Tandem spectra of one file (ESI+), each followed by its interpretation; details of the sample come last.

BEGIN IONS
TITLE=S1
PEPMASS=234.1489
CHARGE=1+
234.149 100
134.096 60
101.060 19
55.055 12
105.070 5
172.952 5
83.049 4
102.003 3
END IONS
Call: Fragments: 134.096 C9H12N+, 105.070 C8H9+, 101.060 C5H9O2+, 55.055 C4H7+. The ion is C14H20NO2+. Estimated probability 1.00. It comes off at 2.1 min.

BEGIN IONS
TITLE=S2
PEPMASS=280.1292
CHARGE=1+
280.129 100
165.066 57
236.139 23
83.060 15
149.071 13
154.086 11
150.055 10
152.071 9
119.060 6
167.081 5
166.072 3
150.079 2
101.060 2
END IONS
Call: Formula only (level 4): C13H17N3O4, [M+H]+. It comes off at 2.1 min.

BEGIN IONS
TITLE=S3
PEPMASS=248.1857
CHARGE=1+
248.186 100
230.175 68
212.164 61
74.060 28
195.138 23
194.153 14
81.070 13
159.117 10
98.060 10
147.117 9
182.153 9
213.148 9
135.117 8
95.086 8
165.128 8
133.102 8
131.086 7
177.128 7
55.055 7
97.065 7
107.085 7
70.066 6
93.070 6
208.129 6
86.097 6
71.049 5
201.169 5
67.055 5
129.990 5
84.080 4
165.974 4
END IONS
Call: Ion C12H26NO4+, likely [M+H]+ of C12H25NO4; structure open. Estimated probability 0.95. It comes off at 2.1 min.

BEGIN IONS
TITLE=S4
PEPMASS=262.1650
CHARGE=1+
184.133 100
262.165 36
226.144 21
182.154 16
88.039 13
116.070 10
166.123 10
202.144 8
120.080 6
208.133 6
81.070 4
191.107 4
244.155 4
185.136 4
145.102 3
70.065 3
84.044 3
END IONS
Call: Assigned ions: 226.144 C12H20NO3+, 184.133 C10H18NO2+. Ion C12H24NO5+, likely [M+H]+ of C12H23NO5; structure open. Estimated probability 0.99. It comes off at 2.1 min.

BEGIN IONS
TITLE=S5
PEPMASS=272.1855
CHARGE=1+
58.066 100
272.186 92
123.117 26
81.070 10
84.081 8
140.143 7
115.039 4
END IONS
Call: Main product ions: 123.117 C9H15+, 81.070 C6H9+, 58.066 C3H8N+. The ion is C14H26NO4+. Estimated probability 1.00. It comes off at 2.2 min.

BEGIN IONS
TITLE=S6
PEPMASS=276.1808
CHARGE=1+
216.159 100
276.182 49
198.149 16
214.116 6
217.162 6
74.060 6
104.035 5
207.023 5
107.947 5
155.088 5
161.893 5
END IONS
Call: Assigned ions: 216.159 C11H22NO3+, 198.149 C11H20NO2+, 74.060 C3H8NO+. Ion C13H26NO5+, likely [M+H]+ of C13H25NO5; structure open. Estimated probability 0.93. It comes off at 2.2 min.

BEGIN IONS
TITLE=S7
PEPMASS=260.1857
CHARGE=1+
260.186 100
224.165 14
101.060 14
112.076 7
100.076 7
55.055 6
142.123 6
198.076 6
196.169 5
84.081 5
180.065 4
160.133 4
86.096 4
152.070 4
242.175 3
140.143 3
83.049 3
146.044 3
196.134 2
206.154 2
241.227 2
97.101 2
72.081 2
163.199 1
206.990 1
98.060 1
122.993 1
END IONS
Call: The ion is C13H26NO4+. Estimated probability 0.98. It comes off at 2.2 min.

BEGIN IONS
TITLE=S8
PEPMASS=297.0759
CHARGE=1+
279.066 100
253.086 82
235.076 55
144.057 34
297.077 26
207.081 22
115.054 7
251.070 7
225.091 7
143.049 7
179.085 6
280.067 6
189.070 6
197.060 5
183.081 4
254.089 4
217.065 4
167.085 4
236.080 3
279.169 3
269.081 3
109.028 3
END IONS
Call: Fragment formulas: 279.066 C17H11O4+, 253.086 C16H13O3+, 235.076 C16H11O2+, 207.081 C15H11O+. Ion C17H13O5+, likely [M+H]+ of C17H12O5; structure open. Estimated probability 0.97. It comes off at 2.2 min.

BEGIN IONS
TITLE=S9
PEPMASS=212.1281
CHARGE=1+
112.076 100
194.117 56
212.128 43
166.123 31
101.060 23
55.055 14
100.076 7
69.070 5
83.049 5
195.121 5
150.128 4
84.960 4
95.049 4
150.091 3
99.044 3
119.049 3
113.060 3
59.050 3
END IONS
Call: The ion is C11H18NO3+. Estimated probability 1.00. It comes off at 2.2 min.

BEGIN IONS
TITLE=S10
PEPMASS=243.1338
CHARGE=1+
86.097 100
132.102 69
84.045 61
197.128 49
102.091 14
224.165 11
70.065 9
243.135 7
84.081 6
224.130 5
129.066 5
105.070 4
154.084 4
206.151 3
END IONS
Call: The ion is C11H19N2O4+. Estimated probability 1.00. It comes off at 2.2 min.

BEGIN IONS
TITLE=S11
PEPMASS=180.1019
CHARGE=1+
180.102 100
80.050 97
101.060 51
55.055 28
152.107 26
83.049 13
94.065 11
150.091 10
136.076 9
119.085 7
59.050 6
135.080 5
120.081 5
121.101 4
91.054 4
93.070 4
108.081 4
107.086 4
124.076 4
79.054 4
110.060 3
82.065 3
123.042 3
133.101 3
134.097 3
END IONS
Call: The ion is C10H14NO2+. Estimated probability 1.00. It comes off at 2.3 min.
Chance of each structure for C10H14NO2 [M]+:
carboxybutylpyridinium, O=C(O)CCCC[n+]1ccccc1 (13%)
not listed (87%)

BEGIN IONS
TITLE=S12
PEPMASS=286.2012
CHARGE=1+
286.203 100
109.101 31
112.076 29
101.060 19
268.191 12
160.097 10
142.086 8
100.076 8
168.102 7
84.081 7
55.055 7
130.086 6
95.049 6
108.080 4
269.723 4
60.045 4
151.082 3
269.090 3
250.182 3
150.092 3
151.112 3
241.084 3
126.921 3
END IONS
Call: The ion is C15H28NO4+. Estimated probability 1.00. It comes off at 2.3 min.

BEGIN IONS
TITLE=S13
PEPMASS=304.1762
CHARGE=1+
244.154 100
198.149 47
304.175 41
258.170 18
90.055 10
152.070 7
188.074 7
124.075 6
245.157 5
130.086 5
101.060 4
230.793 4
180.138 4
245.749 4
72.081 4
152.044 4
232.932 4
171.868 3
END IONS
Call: Peaks explained: 258.170 C13H24NO4+, 244.154 C12H22NO4+, 198.149 C11H20NO2+, 152.070 C8H10NO2+, 124.075 C7H10NO+, 90.055 C3H8NO2+. Ion C14H26NO6+, likely [M+H]+ of C14H25NO6; structure open. Likely class: Carboxylic acids and derivatives. Estimated probability 0.97. It comes off at 2.4 min.

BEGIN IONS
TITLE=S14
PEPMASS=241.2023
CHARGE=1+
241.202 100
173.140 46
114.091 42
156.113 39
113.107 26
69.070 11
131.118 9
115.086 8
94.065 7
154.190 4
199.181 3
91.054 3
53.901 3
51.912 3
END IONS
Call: Ion C12H25N4O+, likely [M+H]+ of C12H24N4O; structure open. Estimated probability 0.98. It comes off at 2.4 min.
Chance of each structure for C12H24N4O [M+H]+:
CC(=O)NCCCCNC(N)=NCC=C(C)C (29%)
CC(=O)NCCCCN(CC=C(C)C)C(=N)N (24%)
not listed (47%)

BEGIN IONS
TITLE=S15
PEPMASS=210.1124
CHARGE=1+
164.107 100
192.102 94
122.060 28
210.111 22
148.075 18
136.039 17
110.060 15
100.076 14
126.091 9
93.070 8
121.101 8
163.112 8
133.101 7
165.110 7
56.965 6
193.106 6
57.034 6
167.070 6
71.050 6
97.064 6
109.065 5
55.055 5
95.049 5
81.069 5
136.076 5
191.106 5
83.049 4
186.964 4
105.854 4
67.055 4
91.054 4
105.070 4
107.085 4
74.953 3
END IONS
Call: Ion C11H16NO3+, likely [M+H]+ of C11H15NO3; structure open. Estimated probability 0.91. It comes off at 2.4 min.

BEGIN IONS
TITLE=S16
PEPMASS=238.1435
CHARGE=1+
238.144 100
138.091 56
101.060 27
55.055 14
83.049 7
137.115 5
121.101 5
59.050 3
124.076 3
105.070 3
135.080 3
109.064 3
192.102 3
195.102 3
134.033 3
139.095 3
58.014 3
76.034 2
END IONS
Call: The ion is C13H20NO3+. Estimated probability 0.99. It comes off at 2.4 min.
Chance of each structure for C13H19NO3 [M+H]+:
5-hydroxy-N-[2-(4-hydroxyphenyl)ethyl]pentanamide, O=C(CCCCO)NCCc1ccc(O)cc1 (12%)
7-Angelylretronecine, CC=C(C)C(=O)OC1CCN2CC=C(CO)C12 (7%)
not listed (81%)

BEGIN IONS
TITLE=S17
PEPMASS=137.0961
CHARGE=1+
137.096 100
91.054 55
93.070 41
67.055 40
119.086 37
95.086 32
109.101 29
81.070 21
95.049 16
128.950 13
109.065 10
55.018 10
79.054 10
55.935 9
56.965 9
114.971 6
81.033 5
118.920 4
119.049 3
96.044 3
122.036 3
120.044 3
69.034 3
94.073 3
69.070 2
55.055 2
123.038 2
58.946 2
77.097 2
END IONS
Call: Fragment formulas: 93.070 C7H9+, 91.054 C7H7+. The ion is C9H13O+. Estimated probability 0.99. It comes off at 2.4 min.

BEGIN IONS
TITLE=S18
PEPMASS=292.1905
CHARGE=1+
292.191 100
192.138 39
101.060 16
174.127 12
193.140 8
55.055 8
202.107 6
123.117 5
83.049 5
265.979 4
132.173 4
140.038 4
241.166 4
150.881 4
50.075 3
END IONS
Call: The ion is C17H26NO3+. Estimated probability 0.99. It comes off at 2.4 min.

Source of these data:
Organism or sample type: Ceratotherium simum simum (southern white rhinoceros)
Instrument: Q Exactive
This injection: extract: methanol-water (1:1); setting: zoo; health: healthy; sex: female; latitude and longitude as deposited: 32.88 N, 117.23 W; material: feces; method: C18 reverse phase, positive ESI, Q Exactive
Data set: SD Zoo - Rhino fecal samples 2019
Repository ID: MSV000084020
